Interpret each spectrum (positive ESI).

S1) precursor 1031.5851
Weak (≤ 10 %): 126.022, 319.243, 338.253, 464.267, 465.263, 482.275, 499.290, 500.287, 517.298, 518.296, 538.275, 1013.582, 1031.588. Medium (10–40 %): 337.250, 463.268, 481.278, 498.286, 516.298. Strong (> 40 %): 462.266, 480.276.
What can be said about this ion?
Ion formula C52H91N2O14S2+; adduct and structure open. Observed at 5.7 min.
Chance of each structure for C26H45NO7S [2M+H]+: Taurocholic acid, CC(CCC(=O)NCCS(=O)(=O)O)C1CCC2C3C(O)CC4CC(O)CCC4(C)C3CC(O)C12C 30%; CC1CC(O)CC2CC(O)C3C(CC(O)C4(C)C(C(C)CCC(=O)NCCS(=O)(=O)O)CCC34)C12 3%; not listed 67%

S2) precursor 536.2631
Weak (≤ 10 %): 126.022 [C2H8NO3S+], 149.009, 149.997 [C5H5NNaOS+], 159.117 [C12H15+], 173.134 [C10H21S+], 239.185, 337.243, 359.240, 376.255, 377.241, 393.241, 394.245, 394.272, 410.262, 413.264, 434.319, 462.255, 463.272, 484.247, 485.244, 500.242, 501.250, 503.262, 504.251, 519.261, 520.199, 521.271, 522.256, 534.211. Medium (10–40 %): 411.250, 412.251, 502.256, 518.249 [C26H41NNaO6S+ loss of H2O], 520.260, 536.257 [C26H43NNaO7S+ precursor]. Strong (> 40 %): 148.003.
Best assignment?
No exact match. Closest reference: taurohyocholic acid, CC(CCC(=O)NCCS(=O)(=O)O)C1CCC2C3C(O)C(O)C4CC(O)CCC4(C)C3CCC12C ([M+Na]+ 538.2809), shifted by -2.0157 (-H2). Likely C26H43NO7S, observed as [M+Na]+. Treat the relationship as a lead only. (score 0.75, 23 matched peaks). Observed at 5.2 min.

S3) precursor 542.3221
Weak (≤ 10 %): 113.103, 124.999 [C2H6O4P+], 131.080, 136.908, 142.077, 184.888, 185.073, 202.086, 258.109, 288.148, 290.020, 292.973, 312.040, 312.071, 315.049, 333.985, 336.930, 336.988, 347.218, 363.298, 368.139, 378.433, 388.440, 397.876, 440.905, 449.404, 456.235, 480.491, 480.718, 481.234, 482.231, 524.321, 525.323. Medium (10–40 %): 104.107 [C5H14NO+], 542.315. Strong (> 40 %): 184.072.
Which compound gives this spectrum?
Lipid: LPC 20:5 (C28H48NO7P, [M+H]+). Observed at 8.1 min.

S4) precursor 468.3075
Weak (≤ 10 %): 98.984 [H4O4P+], 131.002, 132.994, 142.098, 162.018, 171.117, 185.074, 187.947, 188.119, 191.026, 194.986, 211.878, 212.899, 234.961, 240.271, 258.105, 285.243, 289.152, 293.105, 297.995, 299.966, 308.128, 312.972, 321.900, 364.121, 375.453, 377.086, 396.887, 406.793, 420.131, 426.067, 450.305. Medium (10–40 %): 104.105, 125.001, 468.304 [C22H47NO7P+ precursor]. Strong (> 40 %): 184.072.
Which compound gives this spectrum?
Ion formula C22H47NO7P+; adduct and structure open. Likely class: Glycerophospholipids. Observed at 7.9 min.

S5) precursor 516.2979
Weak (≤ 10 %): 119.085 [C9H11+], 121.100 [C9H13+], 135.116 [C10H15+], 175.111 [C12H15O+], 177.125 [C12H17O+], 189.126 [C13H17O+], 197.133 [C15H17+], 309.257 [C23H33+], 373.271 [C24H37O3+], 450.266 [C25H40NO4S+ loss of CH6O3], 464.269. Medium (10–40 %): 147.116 [C11H15+], 159.116 [C12H15+], 161.132 [C12H17+], 173.133 [C13H17+], 175.147 [C13H19+], 185.131 [C14H17+], 199.147 [C15H19+], 208.063 [C7H14NO4S+], 209.128, 213.163 [C16H21+], 227.141 [C16H19O+], 241.159 [C17H21O+], 288.123 [C13H22NO4S+], 300.123, 319.240 [C24H31+], 320.244, 338.257, 355.261 [C24H35O2+], 356.267, 463.267, 480.277 [C26H42NO5S+ loss of 2 H2O], 481.280. Strong (> 40 %): 126.022 [C2H8NO3S+], 337.251 [C24H33O+], 462.265 [C26H40NO4S+ loss of 3 H2O].
Identity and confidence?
Likely formula C26H45NO7S ([M+H]+, ion C26H46NO7S+). Observed at 5.0 min.
Chance of each structure for C26H45NO7S [M+H]+: taurohyocholic acid, CC(CCC(=O)NCCS(=O)(=O)O)C1CCC2C3C(O)C(O)C4CC(O)CCC4(C)C3CCC12C 30%; CC(CCC(=O)NCCS(=O)(=O)O)C1CCC2C3(O)CCC4CC(O)CCC4(C)C3CC(O)C12C 5%; CC(CCC(=O)NCCS(=O)(=O)O)C1CCC2C3CC(O)C4CC(O)CCC4(C)C3CC(O)C12C 3%; not listed 62%

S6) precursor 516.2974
Weak (≤ 10 %): 105.068 [C8H9+], 149.135, 215.177 [C16H23+]. Medium (10–40 %): 145.100 [C11H13+], 147.116 [C11H15+], 159.115 [C12H15+], 161.131 [C12H17+], 173.131 [C13H17+], 175.113 [C9H19OS+], 177.125, 185.132 [C14H17+], 199.145, 201.125 [C14H17O+], 203.139, 208.063 [C7H14NO4S+], 213.161 [C16H21+], 229.160 [C13H25OS+], 251.184 [C12H27O5+], 255.170, 277.188, 309.257, 317.229, 319.242, 335.236 [C24H31O+], 338.254, 353.244 [C24H33O2+], 355.261 [C24H35O2+], 371.256 [C24H35O3+], 460.252, 463.266, 478.257, 480.278 [C26H42NO5S+ loss of 2 H2O], 496.270. Strong (> 40 %): 126.021 [C2H8NO3S+], 337.250 [C24H33O+], 462.264 [C26H40NO4S+ loss of 3 H2O].
What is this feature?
Likely formula C26H45NO7S ([M+H]+, ion C26H46NO7S+). Likely class: Steroids and steroid derivatives. Observed at 5.4 min.
Chance of each structure for C26H45NO7S [M+H]+: taurohyocholic acid, CC(CCC(=O)NCCS(=O)(=O)O)C1CCC2C3C(O)C(O)C4CC(O)CCC4(C)C3CCC12C 30%; CC(CCC(=O)NCCS(=O)(=O)O)C1CCC2C3(O)CCC4CC(O)CCC4(C)C3CC(O)C12C 5%; CC(CCC(=O)NCCS(=O)(=O)O)C1CCC2C3CC(O)C4CC(O)CCC4(C)C3CC(O)C12C 3%; not listed 62%

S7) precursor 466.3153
Weak (≤ 10 %): 95.086 [C7H11+], 119.083, 157.102 [C12H13+], 201.165, 215.177 [C16H23+], 223.150, 225.165 [C17H21+], 241.193 [C18H25+], 255.172 [C18H23O+], 320.247, 338.254. Medium (10–40 %): 107.085 [C8H11+], 133.102 [C10H13+], 145.109, 147.117 [C11H15+], 155.085, 158.080 [C7H12NO3+], 159.112, 161.131 [C12H17+], 183.118, 185.129, 199.148 [C15H19+], 209.132 [C16H17+], 211.142, 213.160, 227.144 [C16H19O+], 227.177 [C17H23+], 228.147, 229.155, 250.138, 265.192, 413.282, 430.290. Strong (> 40 %): 319.241 [C24H31+], 337.251 [C24H33O+], 412.283 [C26H38NO3+ loss of 3 H2O].
Annotation?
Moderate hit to glycocholic acid, C12C(O)CC3CC(O)CCC3(C)C1CC(O)C1(C)C(C(C)CCC(=O)NCC(=O)O)CCC21; C26H43NO6 as [M+H]+. The formula is firmer than the structure. Alternative with the same formula: glycohyocholic acid (CC(CCC(=O)NCC(=O)O)C1CCC2C3C(O)C(O)C4CC(O)CCC4(C)C3CCC12C). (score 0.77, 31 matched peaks). Observed at 6.2 min.

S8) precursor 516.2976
Weak (≤ 10 %): 157.102, 189.164, 239.175, 243.169, 255.175, 281.191, 480.281. Medium (10–40 %): 126.021 [C2H8NO3S+], 145.102, 159.116 [C12H15+], 161.132, 171.114, 173.133, 183.114, 199.146 [C15H19+], 208.063 [C7H14NO4S+], 209.131 [C16H17+], 211.147 [C16H19+], 213.163 [C16H21+], 225.160, 227.142 [C16H19O+], 227.176, 229.159 [C16H21O+], 241.154, 241.195 [C18H25+], 262.106, 293.228 [C19H33S+], 295.238, 319.244, 320.244 [C16H34NO5+], 338.257, 354.171, 464.267. Strong (> 40 %): 337.251 [C24H33O+], 462.265 [C26H40NO4S+ loss of 3 H2O], 463.266.
Identity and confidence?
C26H45NO7S, [M+H]+: Taurocholic acid or an isomer (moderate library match). C1CC2C3C(O)CC4CC(O)CCC4(C)C3CC(O)C2(C)C1C(C)CCC(=O)NCCS(=O)(=O)O. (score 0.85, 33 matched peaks). Observed at 6.2 min.

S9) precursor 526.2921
Weak (≤ 10 %): 91.055 [C7H7+], 93.068 [C7H9+], 95.086 [C7H11+], 105.069 [C8H9+], 107.051, 107.084 [C8H11+], 117.071, 119.084 [C9H11+], 120.966, 121.063 [C8H9O+], 121.100 [C9H13+], 131.084 [C10H11+], 135.078, 135.113, 146.104, 147.080, 147.115 [C11H15+], 155.084, 157.101 [C12H13+], 159.115 [C12H15+], 161.131, 164.011, 171.115, 173.128, 179.110, 183.116 [C14H15+], 185.128, 216.061 [C5H15NO6P+], 354.279 [C24H36NO+], 361.270 [C23H37O3+], 383.256, 387.278. Medium (10–40 %): 133.099, 145.099. Strong (> 40 %): 385.273 [C25H37O3+], 386.277.
Annotation?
[M+H]+ of LPE 22:6, C27H44NO7P (rule-based lipid annotation). Observed at 8.4 min.

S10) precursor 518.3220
Weak (≤ 10 %): 97.063 [C6H9O+], 98.980, 105.067, 105.101, 119.088, 125.000 [C2H6O4P+], 130.070, 131.084 [C10H11+], 142.975, 143.814, 159.082, 166.066, 180.035, 184.166, 189.155, 249.955, 264.268 [C18H34N+], 265.272, 294.074 [C10H17NO7P+], 294.111 [C11H21NO6P+], 316.995, 349.123, 364.927, 375.207, 379.440, 383.295, 394.951, 402.957, 411.047, 424.073, 440.045, 457.239. Medium (10–40 %): 104.107 [C5H14NO+], 500.305, 518.322 [C26H49NO7P+ precursor]. Strong (> 40 %): 184.072.
What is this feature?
Lipid: LPC 18:3 (C26H48NO7P, [M+H]+). Observed at 8.1 min.

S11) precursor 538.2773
Weak (≤ 10 %): 124.078, 149.081 [C6H13O4+], 164.091 [C6H14NO4+], 281.057, 438.493, 445.178, 503.263. Medium (10–40 %): 139.042 [C4H11O3S+], 161.087, 177.126, 263.833, 305.163, 359.234, 376.804, 377.242, 378.248 [C18H36NO7+], 395.254, 396.260, 411.251, 413.263 [C24H38NaO4+], 413.359, 414.267, 425.706, 458.303, 463.915, 468.086, 485.242, 486.250, 502.260, 518.261, 520.271 [C26H43NNaO6S+ loss of H2O], 521.276, 523.273, 536.241. Strong (> 40 %): 148.002, 484.247.
Which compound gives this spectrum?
[M+Na]+ of C26H45NO7S: Taurocholic acid, CC(CCC(=O)NCCS(=O)(=O)O)C1CCC2C3C(O)CC4CC(O)CCC4(C)C3CC(O)C12C, or an isomer much like it. Likely class: Steroids and steroid derivatives. Observed at 6.2 min.
Chance of each structure for C26H45NO7S [M+Na]+: Taurocholic acid, CC(CCC(=O)NCCS(=O)(=O)O)C1CCC2C3C(O)CC4CC(O)CCC4(C)C3CC(O)C12C 30%; CC(CCC(=O)NCCS(=O)(=O)O)C1CCC2C3(O)CCC4CC(O)CCC4(C)C3CC(O)C12C 8%; CC(CCC(=O)NCCS(=O)(=O)O)C1CCC2C3CC(O)C4CC(O)CCC4(C)C3CC(O)C12C 8%; CC(CCC(=O)NCCS(=O)(=O)O)C1CCC2C3C(O)CC4CC(O)CCC4(C)C3C(O)CC12C 5%; not listed 49%

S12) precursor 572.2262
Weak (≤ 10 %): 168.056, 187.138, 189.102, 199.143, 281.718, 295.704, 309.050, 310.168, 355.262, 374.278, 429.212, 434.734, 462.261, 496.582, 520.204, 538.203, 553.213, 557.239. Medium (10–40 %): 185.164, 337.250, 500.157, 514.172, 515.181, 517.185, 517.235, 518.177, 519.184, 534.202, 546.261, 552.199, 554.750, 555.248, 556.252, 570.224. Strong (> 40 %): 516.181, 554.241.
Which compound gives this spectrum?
No confident match or formula. Observed at 5.7 min.

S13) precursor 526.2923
Weak (≤ 10 %): 91.054 [C7H7+], 106.071, 107.086 [C8H11+], 109.099, 117.069 [C9H9+], 119.085 [C9H11+], 121.062, 121.102 [C9H13+], 129.070 [C10H9+], 131.084 [C10H11+], 133.101 [C10H13+], 135.117 [C10H15+], 143.083, 145.099 [C11H13+], 147.117 [C11H15+], 155.084, 157.102 [C12H13+], 159.115, 167.084, 171.115, 173.129, 175.149, 184.071, 185.132, 187.146 [C14H19+], 199.152, 203.181, 213.164, 354.283, 355.271, 455.180, 482.253. Medium (10–40 %): 105.068 [C8H9+], 386.278, 387.281. Strong (> 40 %): 385.273 [C25H37O3+].
Best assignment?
Ion formula C27H45NO7P+; adduct and structure open. Observed at 8.4 min.

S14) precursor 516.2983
Weak (≤ 10 %): 135.117 [C10H15+], 281.187 [C20H25O+], 450.267 [C25H40NO4S+ loss of CH6O3]. Medium (10–40 %): 119.085 [C9H11+], 145.100 [C11H13+], 147.116 [C11H15+], 149.132 [C11H17+], 161.132 [C12H17+], 163.110 [C11H15O+], 173.131 [C13H17+], 175.112 [C12H15O+], 175.147 [C13H19+], 185.132 [C14H17+], 187.148 [C14H19+], 189.127 [C13H17O+], 199.146 [C15H19+], 208.062 [C7H14NO4S+], 213.163 [C16H21+], 227.144, 241.193 [C18H25+], 295.243 [C19H35S+], 300.124 [C14H22NO4S+], 309.256 [C23H33+], 319.241 [C24H31+], 320.244, 338.253, 355.261 [C24H35O2+], 356.266, 463.268, 464.264 [C22H42NO7S+ loss of C4H4], 480.274 [C26H42NO5S+ loss of 2 H2O], 481.277. Strong (> 40 %): 126.021 [C2H8NO3S+], 159.117 [C12H15+], 337.251 [C24H33O+], 462.266 [C26H40NO4S+ loss of 3 H2O].
What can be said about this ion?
Likely formula C26H45NO7S ([M+H]+, ion C26H46NO7S+). Observed at 5.0 min.
Chance of each structure for C26H45NO7S [M+H]+: taurohyocholic acid, CC(CCC(=O)NCCS(=O)(=O)O)C1CCC2C3C(O)C(O)C4CC(O)CCC4(C)C3CCC12C 30%; CC(CCC(=O)NCCS(=O)(=O)O)C1CCC2C3(O)CCC4CC(O)CCC4(C)C3CC(O)C12C 5%; CC(CCC(=O)NCCS(=O)(=O)O)C1CCC2C3CC(O)C4CC(O)CCC4(C)C3CC(O)C12C 3%; not listed 62%

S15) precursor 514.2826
Medium (10–40 %): 145.101 [C11H13+], 147.117 [C11H15+], 157.099 [C12H13+], 159.117 [C12H15+], 161.131 [C12H17+], 171.116 [C13H15+], 173.131 [C13H17+], 183.115 [C14H15+], 185.130 [C14H17+], 199.147 [C15H19+], 208.062 [C7H14NO4S+], 209.131 [C16H17+], 211.147 [C16H19+], 213.162 [C16H21+], 227.143 [C16H19O+], 227.177 [C17H23+], 241.157 [C17H21O+], 253.156 [C18H21O+], 307.239 [C23H31+], 317.225 [C24H29+], 319.239 [C24H31+], 325.248, 336.237, 354.248, 355.261 [C24H35O2+], 371.257, 460.250 [C26H38NO4S+ loss of 3 H2O], 462.263, 478.259 [C26H40NO5S+ loss of 2 H2O], 479.263, 480.275, 496.271 [C26H42NO6S+ loss of H2O]. Strong (> 40 %): 126.022 [C2H8NO3S+], 335.236 [C24H31O+], 337.251 [C24H33O+], 353.246 [C24H33O2+].
Annotation?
Tentative composition C26H44NO7S+. Observed at 5.2 min.

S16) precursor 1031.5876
Weak (≤ 10 %): 108.013, 126.023 [C2H8NO3S+], 173.128, 208.066, 227.141, 237.132, 300.117, 302.141, 319.241, 320.247, 337.251, 338.252, 355.259, 373.272, 374.282, 451.256, 462.338, 463.268, 464.269, 465.271, 478.275, 482.277, 483.270, 498.284, 499.295, 500.298, 516.293, 517.293, 556.245, 582.796, 860.728, 975.956, 979.273. Medium (10–40 %): 462.265, 481.280. Strong (> 40 %): 480.276.
Identity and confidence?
Ion formula C52H91N2O14S2+; adduct and structure open. Observed at 5.0 min.
Chance of each structure for C26H45NO7S [2M+H]+: taurohyocholic acid, CC(CCC(=O)NCCS(=O)(=O)O)C1CCC2C3C(O)C(O)C4CC(O)CCC4(C)C3CCC12C 30%; not listed 70%

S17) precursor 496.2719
Medium (10–40 %): 108.009, 135.115, 145.102, 147.115 [C11H15+], 159.116 [C12H15+], 161.133, 163.111 [C11H15O+], 173.132 [C13H17+], 175.112 [C12H15O+], 177.131 [C9H21OS+], 185.132 [C14H17+], 189.126 [C13H17O+], 197.130 [C15H17+], 199.148 [C15H19+], 208.062 [C7H14NO4S+], 225.160, 234.080 [C9H16NO4S+], 235.144, 243.171, 253.194 [C19H25+], 267.169, 293.223 [C22H29+], 300.121, 307.238 [C23H31+], 317.225 [C24H29+], 337.247, 338.251, 353.243, 354.243, 355.261 [C24H35O2+], 460.249 [C26H38NO4S+ loss of 2 H2O], 462.263, 463.266, 478.255. Strong (> 40 %): 126.022 [C2H8NO3S+], 335.237.
Best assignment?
Ion formula C26H42NO6S+; adduct and structure open. Likely class: Steroids and steroid derivatives. Observed at 5.2 min.

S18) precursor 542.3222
Weak (≤ 10 %): 98.988, 119.077, 123.118, 125.001, 174.966, 175.015 [C6H8O4P+], 179.049 [C13H7O+], 184.115, 185.161, 186.078, 199.037, 207.995, 219.955, 241.952, 254.983, 258.111, 330.068, 338.847, 353.158, 358.097, 362.093, 375.959, 378.874, 381.980, 401.193, 418.680, 425.086, 433.486, 436.869, 466.873, 471.106, 480.181, 525.303. Medium (10–40 %): 104.108 [C5H14NO+], 542.318 [C28H49NO7P+ precursor]. Strong (> 40 %): 184.073.
What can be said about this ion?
lysophosphatidylcholine; LPC 20:5; C28H48NO7P; [M+H]+. Observed at 8.2 min.

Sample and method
Source: Mus musculus
MS platform: maXis
Preparation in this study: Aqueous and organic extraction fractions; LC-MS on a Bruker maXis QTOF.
Sample: extract: aqueous
Data set: Mouse dataset
